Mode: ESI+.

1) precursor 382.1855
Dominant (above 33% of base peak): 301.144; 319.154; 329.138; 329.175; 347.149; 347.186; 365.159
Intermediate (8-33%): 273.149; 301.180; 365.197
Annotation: Likely formula C19H24O7 ([M+NH4]+, ion C19H28NO7+). (p = 0.98). tR 6.4 min.
Annotated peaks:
273.149 C17H21O3+
301.144 C18H21O4+ (loss of CH7NO3)
319.154 C18H23O5+ (loss of CH5NO2)
329.138 C19H21O5+ (loss of 2 H2O + NH3)
347.149 C19H23O6+ (loss of H2O + NH3)
365.159 C19H25O7+ (loss of NH3)

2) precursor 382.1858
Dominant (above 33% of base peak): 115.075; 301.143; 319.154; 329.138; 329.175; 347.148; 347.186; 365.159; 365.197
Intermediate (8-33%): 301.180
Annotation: Likely formula C19H24O7 ([M+NH4]+, ion C19H28NO7+). (p = 0.93). tR 6.5 min.
Annotated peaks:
115.075 C6H11O2+
301.143 C18H21O4+ (loss of CH7NO3)
319.154 C18H23O5+ (loss of CH5NO2)
329.138 C19H21O5+ (loss of 2 H2O + NH3)
347.148 C19H23O6+ (loss of H2O + NH3)
365.159 C19H25O7+ (loss of NH3)

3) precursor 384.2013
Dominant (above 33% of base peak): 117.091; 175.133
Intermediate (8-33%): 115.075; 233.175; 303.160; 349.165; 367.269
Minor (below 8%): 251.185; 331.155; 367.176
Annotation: Likely formula C19H26O7 ([M+NH4]+, ion C19H30NO7+). (p = 0.90). tR 6.3 min.
Annotated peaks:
115.075 C6H11O2+
117.091 C6H13O2+
175.133 C9H19O3+
233.175 C12H25O4+
303.160 C18H23O4+ (loss of CH7NO3)
331.155 C19H23O5+ (loss of 2 H2O + NH3)
349.165 C19H25O6+ (loss of H2O + NH3)
367.176 C19H27O7+ (loss of NH3)

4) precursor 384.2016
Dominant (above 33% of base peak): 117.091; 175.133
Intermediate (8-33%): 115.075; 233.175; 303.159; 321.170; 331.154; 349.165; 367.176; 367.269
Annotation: Likely formula C19H26O7 ([M+NH4]+, ion C19H30NO7+). (p = 0.97). tR 6.5 min.
Annotated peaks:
115.075 C6H11O2+
117.091 C6H13O2+
175.133 C9H19O3+
233.175 C12H25O4+
303.159 C18H23O4+ (loss of CH7NO3)
321.170 C18H25O5+ (loss of CH5NO2)
331.154 C19H23O5+ (loss of 2 H2O + NH3)
349.165 C19H25O6+ (loss of H2O + NH3)
367.176 C19H27O7+ (loss of NH3)

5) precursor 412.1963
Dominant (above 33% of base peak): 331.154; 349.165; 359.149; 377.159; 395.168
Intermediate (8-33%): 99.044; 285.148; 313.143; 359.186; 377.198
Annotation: Likely formula C20H26O8 ([M+NH4]+, ion C20H30NO8+). (p = 0.96). tR 6.4 min.
Annotated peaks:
99.044 C5H7O2+
285.148 C18H21O3+
313.143 C19H21O4+ (loss of CH9NO4)
331.154 C19H23O5+ (loss of CH7NO3)
349.165 C19H25O6+ (loss of CH5NO2)
359.149 C20H23O6+ (loss of 2 H2O + NH3)
377.159 C20H25O7+ (loss of H2O + NH3)

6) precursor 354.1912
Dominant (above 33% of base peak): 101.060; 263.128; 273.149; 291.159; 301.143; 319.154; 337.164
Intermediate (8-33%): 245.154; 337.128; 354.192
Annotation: Likely formula C18H24O6 ([M+NH4]+, ion C18H28NO6+). (p = 0.97). tR 6.4 min.
Annotated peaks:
101.060 C5H9O2+
245.154 C16H21O2+
263.128 C15H19O4+ (loss of C3H9NO2)
273.149 C17H21O3+ (loss of CH7NO3)
291.159 C17H23O4+ (loss of CH5NO2)
301.143 C18H21O4+ (loss of 2 H2O + NH3)
319.154 C18H23O5+ (loss of H2O + NH3)
337.164 C18H25O6+ (loss of NH3)
354.192 precursor

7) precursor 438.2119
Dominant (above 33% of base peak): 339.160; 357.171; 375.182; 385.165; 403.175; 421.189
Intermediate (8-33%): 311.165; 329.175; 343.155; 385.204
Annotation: Likely formula C22H28O8 ([M+NH4]+, ion C22H32NO8+). (p = 0.96). tR 6.4 min.
Annotated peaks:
311.165 C20H23O3+
329.175 C20H25O4+
339.160 C21H23O4+ (loss of CH9NO4)
357.171 C21H25O5+ (loss of CH7NO3)
385.165 C22H25O6+ (loss of 2 H2O + NH3)
403.175 C22H27O7+ (loss of H2O + NH3)

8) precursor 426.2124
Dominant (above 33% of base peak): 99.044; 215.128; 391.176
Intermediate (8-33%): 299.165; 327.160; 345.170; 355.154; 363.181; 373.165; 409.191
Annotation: Likely formula C21H28O8 ([M+NH4]+, ion C21H32NO8+). (p = 0.98). tR 6.4 min.
Annotated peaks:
99.044 C5H7O2+
215.128 C11H19O4+
299.165 C19H23O3+
327.160 C20H23O4+ (loss of CH9NO4)
345.170 C20H25O5+ (loss of CH7NO3)
355.154 C21H23O5+ (loss of H9NO3)
363.181 C20H27O6+ (loss of CH5NO2)
373.165 C21H25O6+ (loss of 2 H2O + NH3)
391.176 C21H27O7+ (loss of H2O + NH3)

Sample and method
Source given for the study: environmental samples
Acquired on: Q Exactive
Study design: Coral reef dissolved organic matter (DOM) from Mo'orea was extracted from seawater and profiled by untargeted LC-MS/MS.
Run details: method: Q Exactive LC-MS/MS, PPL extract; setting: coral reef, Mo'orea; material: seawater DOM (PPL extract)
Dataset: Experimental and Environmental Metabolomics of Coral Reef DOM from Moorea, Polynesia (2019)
